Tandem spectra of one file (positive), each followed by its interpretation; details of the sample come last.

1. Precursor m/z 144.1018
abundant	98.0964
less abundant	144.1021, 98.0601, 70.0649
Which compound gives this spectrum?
Composition C7H14NO2+; not identified further. Observed at 17.1 min. CE 50.
Annotated peaks: 70.0649 = C4H8N+ (C3H6O2 lost); 98.0601 = C5H8NO+ (C2H6O lost); 98.0964 = C6H12N+ (CH2O2 lost); 144.1021 = C7H14NO2+ precursor

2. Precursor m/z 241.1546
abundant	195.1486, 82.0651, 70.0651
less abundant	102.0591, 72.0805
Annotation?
C12H21N2O3+; most likely C12H20N2O3 as [M+H]+. No structure assigned. Likely class: Carboxylic acids and derivatives. Observed at 17.1 min. CE 50.
Annotated peaks: 70.0651 = C4H8N+ (C8H13NO3 lost); 72.0805 = C4H10N+ (C8H11NO3 lost); 82.0651 = C5H8N+ (C7H13NO3 lost); 195.1486 = C11H19N2O+ (CH2O2 lost)

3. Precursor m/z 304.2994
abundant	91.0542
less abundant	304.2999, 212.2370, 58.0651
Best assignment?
[M]+ of C21H38N: Benzododecinium, CCCCCCCCCCCC[N+](C)(C)Cc1ccccc1, or an isomer much like it. Likely class: Benzene and substituted derivatives. Observed at 17.1 min. CE 50.
Annotated peaks: 58.0651 = C3H8N+; 91.0542 = C7H7+; 212.2370 = C14H30N+ (C7H8 lost); 304.2999 = C21H38N+ precursor
Structure candidates for C21H38N [M]+, most likely first: Benzododecinium, CCCCCCCCCCCC[N+](C)(C)Cc1ccccc1 0.97; other 0.03

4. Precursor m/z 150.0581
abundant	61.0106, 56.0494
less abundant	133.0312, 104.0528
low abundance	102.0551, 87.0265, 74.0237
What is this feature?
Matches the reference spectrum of Methionine. Formula C5H11NO2S, ion [M+H]+, structure CSCCC(N)C(=O)O. (Organic acids and derivatives / Carboxylic acids and derivatives). Observed at 17.1 min. CE 50.
Annotated peaks: 56.0494 = C3H6N+ (C2H6O2S lost); 61.0106 = C2H5S+ (C3H7NO2 lost); 74.0237 = C2H4NO2+ (C3H8S lost); 87.0265 = C4H7S+ (CH5NO2 lost); 102.0551 = C4H8NO2+ (CH4S lost); 104.0528 = C4H10NS+ (CH2O2 lost); 133.0312 = C5H9O2S+ (NH3 lost)

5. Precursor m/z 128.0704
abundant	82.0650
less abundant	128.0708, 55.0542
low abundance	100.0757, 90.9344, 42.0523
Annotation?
Composition C6H10NO2+; not identified further. Observed at 17.1 min. CE 50.
Annotated peaks: 55.0542 = C4H7+ (C2H3NO2 lost); 82.0650 = C5H8N+ (CH2O2 lost); 100.0757 = C5H10NO+ (CO lost); 128.0708 = C6H10NO2+ precursor
Structure candidates, most likely first: O=C(O)C1=NCCCC1 as [M+H]+ 0.31; Isoguvacine, O=C(O)C1=CCNCC1 as [M+H]+ 0.07; O=C(O)C1CCC(O)CN1 as [M+H-H2O]+ 0.04; 4-Methylene-proline, C=C1CNC(C(=O)O)C1 as [M+H]+ 0.04; other 0.54

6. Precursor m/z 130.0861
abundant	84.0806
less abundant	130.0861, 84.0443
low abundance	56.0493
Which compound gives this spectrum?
Composition C6H12NO2+; not identified further. Likely class: Carboxylic acids and derivatives. Observed at 17.1 min. CE 50.
Annotated peaks: 56.0493 = C3H6N+ (C3H6O2 lost); 84.0443 = C4H6NO+ (C2H6O lost); 84.0806 = C5H10N+ (CH2O2 lost); 130.0861 = C6H12NO2+ precursor

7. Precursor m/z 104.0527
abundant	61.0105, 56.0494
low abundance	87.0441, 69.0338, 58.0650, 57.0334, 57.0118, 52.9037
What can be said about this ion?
Composition C4H10NS+; not identified further. May be an in-source fragment. Observed at 17.1 min. CE 50.
Annotated peaks: 56.0494 = C3H6N+ (CH4S lost); 58.0650 = C3H8N+ (CH2S lost); 61.0105 = C2H5S+ (C2H5N lost)

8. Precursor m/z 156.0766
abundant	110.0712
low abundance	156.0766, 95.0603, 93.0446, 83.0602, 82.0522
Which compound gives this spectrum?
histidine, C6H9N3O2, [M+H]+, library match (level 2). SMILES NC(Cc1cnc[nH]1)C(=O)O. Class: Carboxylic acids and derivatives. Observed at 17.1 min. CE 50.
Annotated peaks: 83.0602 = C4H7N2+ (C2H3NO2 lost); 93.0446 = C5H5N2+ (CH5NO2 lost); 95.0603 = C5H7N2+ (CH3NO2 lost); 110.0712 = C5H8N3+ histidine immonium; 156.0766 = C6H10N3O2+ precursor

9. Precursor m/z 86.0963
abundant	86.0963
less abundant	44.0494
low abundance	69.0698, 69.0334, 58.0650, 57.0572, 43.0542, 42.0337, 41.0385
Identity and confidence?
Composition C5H12N+; not identified further. Observed at 17.1 min. CE 50.
Annotated peaks: 41.0385 = C3H5+ (C2H7N lost); 42.0337 = C2H4N+ (C3H8 lost); 43.0542 = C3H7+ (C2H5N lost); 44.0494 = C2H6N+ (C3H6 lost); 69.0698 = C5H9+ (NH3 lost); 86.0963 = C5H12N+ precursor

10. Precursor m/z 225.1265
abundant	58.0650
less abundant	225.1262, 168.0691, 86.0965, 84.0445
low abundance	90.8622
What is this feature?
Composition C8H21N2O3S+; not identified further. Likely class: Organic sulfonic acids and derivatives. Observed at 17.1 min. CE 50.
Annotated peaks: 58.0650 = C3H8N+ (C5H13NO3S lost); 84.0445 = C4H6NO+ (C4H15NO2S lost); 86.0965 = C5H12N+ (C3H9NO3S lost); 168.0691 = C5H14NO3S+ (C3H7N lost); 225.1262 = C8H21N2O3S+ precursor
Structure candidates for C8H21N2O3S [M]+, most likely first: 3-aminopropyl-dimethyl-(3-sulfopropyl)azanium, C[N+](C)(CCCN)CCCS(=O)(=O)O 0.30; other 0.70

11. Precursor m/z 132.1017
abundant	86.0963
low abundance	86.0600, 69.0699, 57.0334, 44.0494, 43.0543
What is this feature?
C6H13NO2, [M+H]+: Leucine or an isomer (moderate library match). C(C(C)C)C(N)C(=O)O The isomer Norleucine (CCCCC(N)C(=O)O) fits about as well. Belongs to Organic acids and derivatives > Carboxylic acids and derivatives. Observed at 17.1 min. CE 50.
Annotated peaks: 43.0543 = C3H7+ (C3H7NO2 lost); 44.0494 = C2H6N+ (C4H8O2 lost); 69.0699 = C5H9+ (CH5NO2 lost); 86.0963 = C5H12N+ (CH2O2 lost)

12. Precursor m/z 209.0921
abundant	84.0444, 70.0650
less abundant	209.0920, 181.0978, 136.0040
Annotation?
Composition C10H13N2O3+; not identified further. Likely class: Carboxylic acids and derivatives. Observed at 17.1 min. CE 50.
Annotated peaks: 70.0650 = C4H8N+ (C6H5NO3 lost); 84.0444 = C4H6NO+ (C6H7NO2 lost); 181.0978 = C9H13N2O2+ (CO lost); 209.0920 = C10H13N2O3+ precursor
Structure candidates, most likely first: 1,7-diazatricyclo[7.3.0.03,7]dodecane-2,6,8-trione, O=C1C2CCC(=O)N2C(=O)C2CCCN12 as [M+H]+ 0.21; Cyclo(Pro-Glu), O=C(O)CCC1NC(=O)C2CCCN2C1=O as [M+H-H2O]+ 0.10; PyroGlu-Pro, O=C1CCC(C(=O)N2CCCC2C(=O)O)N1 as [M+H-H2O]+ 0.06; other 0.63

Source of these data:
MS platform: Thermo Orbitrap Exploris 240
Run type: pooled QC
This injection: material: Bacterial cells
Data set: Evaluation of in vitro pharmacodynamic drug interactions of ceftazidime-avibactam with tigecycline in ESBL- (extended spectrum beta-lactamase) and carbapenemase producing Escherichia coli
